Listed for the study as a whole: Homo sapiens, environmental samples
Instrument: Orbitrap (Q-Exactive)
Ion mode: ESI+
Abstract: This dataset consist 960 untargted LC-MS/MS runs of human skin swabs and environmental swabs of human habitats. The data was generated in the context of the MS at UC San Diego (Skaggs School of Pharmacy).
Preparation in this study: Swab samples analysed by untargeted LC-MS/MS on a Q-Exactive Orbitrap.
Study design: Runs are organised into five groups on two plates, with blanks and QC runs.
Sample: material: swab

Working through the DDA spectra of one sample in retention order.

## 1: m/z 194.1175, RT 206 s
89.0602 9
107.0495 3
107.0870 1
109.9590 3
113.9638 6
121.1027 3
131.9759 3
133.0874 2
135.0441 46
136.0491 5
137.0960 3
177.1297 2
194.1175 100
The ion is C11H16NO2+. (p = 0.99).
Assigned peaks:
- m/z 194.1175 precursor
- m/z 137.0960 C9H13O+
- m/z 135.0441 C8H7O2+
- m/z 107.0495 C7H7O+

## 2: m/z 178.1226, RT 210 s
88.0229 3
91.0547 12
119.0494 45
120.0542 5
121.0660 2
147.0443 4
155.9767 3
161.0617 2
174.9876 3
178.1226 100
The ion is C11H16NO+. (p = 1.00).
Assigned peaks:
- m/z 178.1226 precursor
- m/z 121.0660 C8H9O+
- m/z 119.0494 C8H7O+
- m/z 91.0547 C7H7+

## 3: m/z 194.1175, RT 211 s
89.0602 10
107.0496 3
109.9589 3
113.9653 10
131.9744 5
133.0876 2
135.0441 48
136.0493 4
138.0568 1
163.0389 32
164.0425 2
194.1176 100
The ion is C11H16NO2+. (p = 0.99).
Assigned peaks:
- m/z 194.1176 precursor
- m/z 135.0441 C8H7O2+
- m/z 107.0496 C7H7O+

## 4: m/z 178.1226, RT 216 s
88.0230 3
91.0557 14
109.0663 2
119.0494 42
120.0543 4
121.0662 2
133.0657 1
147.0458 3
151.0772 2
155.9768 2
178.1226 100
The ion is C11H16NO+. (p = 1.00).
Assigned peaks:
- m/z 178.1226 precursor
- m/z 119.0494 C8H7O+

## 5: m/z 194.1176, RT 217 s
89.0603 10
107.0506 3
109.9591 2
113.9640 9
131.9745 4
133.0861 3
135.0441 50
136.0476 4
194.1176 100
The ion is C11H16NO2+. (p = 0.99).
Assigned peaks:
- m/z 194.1176 precursor
- m/z 135.0441 C8H7O2+

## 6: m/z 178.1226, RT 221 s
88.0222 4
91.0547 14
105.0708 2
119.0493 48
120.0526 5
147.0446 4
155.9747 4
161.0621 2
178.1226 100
The ion is C11H16NO+. (p = 1.00).
Assigned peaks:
- m/z 178.1226 precursor
- m/z 119.0493 C8H7O+
- m/z 105.0708 C8H9+
- m/z 91.0547 C7H7+

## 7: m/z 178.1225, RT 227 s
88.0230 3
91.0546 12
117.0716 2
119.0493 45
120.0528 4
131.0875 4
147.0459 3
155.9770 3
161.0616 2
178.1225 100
The ion is C11H16NO+. (p = 1.00).
Assigned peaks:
- m/z 178.1225 precursor
- m/z 119.0493 C8H7O+
- m/z 91.0546 C7H7+

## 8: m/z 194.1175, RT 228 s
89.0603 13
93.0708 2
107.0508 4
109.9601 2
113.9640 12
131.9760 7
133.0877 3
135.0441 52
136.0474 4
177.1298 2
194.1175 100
The ion is C11H16NO2+. (p = 0.99).
Assigned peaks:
- m/z 194.1175 precursor
- m/z 135.0441 C8H7O2+

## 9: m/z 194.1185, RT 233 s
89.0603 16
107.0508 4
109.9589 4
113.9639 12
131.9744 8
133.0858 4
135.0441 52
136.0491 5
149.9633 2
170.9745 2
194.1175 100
The ion is C11H16NO2+. (p = 0.99).
Assigned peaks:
- m/z 194.1175 precursor
- m/z 135.0441 C8H7O2+

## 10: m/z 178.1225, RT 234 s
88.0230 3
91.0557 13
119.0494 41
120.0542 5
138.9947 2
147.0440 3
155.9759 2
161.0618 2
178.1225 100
The ion is C11H16NO+. (p = 1.00).
Assigned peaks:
- m/z 178.1225 precursor
- m/z 119.0494 C8H7O+

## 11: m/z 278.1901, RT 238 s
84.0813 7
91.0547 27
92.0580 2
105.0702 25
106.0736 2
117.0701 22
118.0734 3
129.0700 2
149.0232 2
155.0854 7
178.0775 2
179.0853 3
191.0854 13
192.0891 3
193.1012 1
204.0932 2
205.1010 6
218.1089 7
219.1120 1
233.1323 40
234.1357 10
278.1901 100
The ion is C20H24N+. (p = 1.00).
Assigned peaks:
- m/z 278.1901 precursor
- m/z 233.1323 C18H17+
- m/z 218.1089 C17H14+•
- m/z 205.1010 C16H13+
- m/z 191.0854 C15H11+
- m/z 179.0853 C14H11+
- m/z 155.0854 C12H11+
- m/z 129.0700 C10H9+
- m/z 117.0701 C9H9+
- m/z 105.0702 C8H9+
- m/z 91.0547 C7H7+
- m/z 84.0813 C5H10N+

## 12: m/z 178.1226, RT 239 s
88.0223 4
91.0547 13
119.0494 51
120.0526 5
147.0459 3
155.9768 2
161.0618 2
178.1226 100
The ion is C11H16NO+. (p = 1.00).
Assigned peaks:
- m/z 178.1226 precursor
- m/z 119.0494 C8H7O+
- m/z 91.0547 C7H7+

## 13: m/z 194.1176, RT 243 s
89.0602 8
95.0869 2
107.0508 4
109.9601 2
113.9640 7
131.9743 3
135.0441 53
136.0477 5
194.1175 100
The ion is C11H16NO2+. (p = 0.99).
Assigned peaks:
- m/z 194.1175 precursor
- m/z 135.0441 C8H7O2+

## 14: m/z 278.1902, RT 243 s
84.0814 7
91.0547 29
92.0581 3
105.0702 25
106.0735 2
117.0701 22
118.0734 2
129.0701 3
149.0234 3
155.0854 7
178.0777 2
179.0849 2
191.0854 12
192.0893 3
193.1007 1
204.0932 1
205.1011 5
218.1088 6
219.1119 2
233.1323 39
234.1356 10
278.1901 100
The ion is C20H24N+. Class: Dibenzocycloheptenes. (p = 1.00).
Assigned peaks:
- m/z 278.1901 precursor
- m/z 233.1323 C18H17+
- m/z 218.1088 C17H14+•
- m/z 205.1011 C16H13+
- m/z 191.0854 C15H11+
- m/z 155.0854 C12H11+
- m/z 129.0701 C10H9+
- m/z 117.0701 C9H9+
- m/z 105.0702 C8H9+
- m/z 91.0547 C7H7+
- m/z 84.0814 C5H10N+

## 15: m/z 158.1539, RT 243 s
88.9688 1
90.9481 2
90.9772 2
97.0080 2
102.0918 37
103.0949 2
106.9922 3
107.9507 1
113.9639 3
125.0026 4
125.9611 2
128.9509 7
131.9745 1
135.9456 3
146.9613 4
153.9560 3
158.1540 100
Likely formula C9H19NO ([M+H]+, ion C9H20NO+). (p = 0.97).
Assigned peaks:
- m/z 158.1540 precursor
- m/z 102.0918 C5H12NO+

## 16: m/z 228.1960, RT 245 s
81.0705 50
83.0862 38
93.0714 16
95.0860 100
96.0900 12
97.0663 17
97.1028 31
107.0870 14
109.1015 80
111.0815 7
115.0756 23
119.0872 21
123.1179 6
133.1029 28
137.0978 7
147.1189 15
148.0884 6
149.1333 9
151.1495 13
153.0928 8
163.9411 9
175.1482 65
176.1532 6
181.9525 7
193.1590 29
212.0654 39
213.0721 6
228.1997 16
The ion is C13H26NO2+. (p = 1.00).
Assigned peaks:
- m/z 193.1590 C13H21O+
- m/z 175.1482 C13H19+
- m/z 151.1495 C11H19+
- m/z 149.1333 C11H17+
- m/z 123.1179 C9H15+
- m/z 115.0756 C6H11O2+
- m/z 111.0815 C7H11O+
- m/z 109.1015 C8H13+
- m/z 95.0860 C7H11+
- m/z 83.0862 C6H11+
- m/z 81.0705 C6H9+

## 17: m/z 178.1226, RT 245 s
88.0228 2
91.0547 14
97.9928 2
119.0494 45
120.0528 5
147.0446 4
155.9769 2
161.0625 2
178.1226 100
The ion is C11H16NO+. (p = 1.00).
Assigned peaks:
- m/z 178.1226 precursor
- m/z 119.0494 C8H7O+
- m/z 91.0547 C7H7+

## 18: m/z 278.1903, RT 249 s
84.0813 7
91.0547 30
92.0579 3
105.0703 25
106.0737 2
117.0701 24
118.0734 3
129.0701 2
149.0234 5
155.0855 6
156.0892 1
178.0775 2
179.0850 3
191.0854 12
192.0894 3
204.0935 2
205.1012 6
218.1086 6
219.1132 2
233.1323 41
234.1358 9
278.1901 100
The ion is C20H24N+. (p = 1.00).
Assigned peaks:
- m/z 278.1901 precursor
- m/z 233.1323 C18H17+
- m/z 205.1012 C16H13+
- m/z 191.0854 C15H11+
- m/z 155.0855 C12H11+
- m/z 129.0701 C10H9+
- m/z 117.0701 C9H9+
- m/z 105.0703 C8H9+
- m/z 91.0547 C7H7+
- m/z 84.0813 C5H10N+

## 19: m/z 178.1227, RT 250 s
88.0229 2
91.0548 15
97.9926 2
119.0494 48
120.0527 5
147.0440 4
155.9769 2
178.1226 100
The ion is C11H16NO+. (p = 1.00).
Assigned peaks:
- m/z 178.1226 precursor
- m/z 119.0494 C8H7O+
- m/z 91.0548 C7H7+

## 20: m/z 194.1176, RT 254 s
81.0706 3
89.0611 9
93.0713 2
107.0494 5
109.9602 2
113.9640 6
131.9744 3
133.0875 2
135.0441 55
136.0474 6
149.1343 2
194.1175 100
The ion is C11H16NO2+. (p = 0.99).
Assigned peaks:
- m/z 194.1175 precursor
- m/z 135.0441 C8H7O2+
- m/z 107.0494 C7H7O+
- m/z 81.0706 C6H9+

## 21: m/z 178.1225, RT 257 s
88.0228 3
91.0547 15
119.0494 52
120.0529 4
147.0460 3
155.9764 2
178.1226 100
The ion is C11H16NO+. (p = 1.00).
Assigned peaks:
- m/z 178.1226 precursor
- m/z 119.0494 C8H7O+
- m/z 91.0547 C7H7+

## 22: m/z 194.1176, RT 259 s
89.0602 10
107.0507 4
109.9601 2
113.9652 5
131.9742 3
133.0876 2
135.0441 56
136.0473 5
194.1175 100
The ion is C11H16NO2+. (p = 0.99).
Assigned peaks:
- m/z 194.1175 precursor
- m/z 135.0441 C8H7O2+
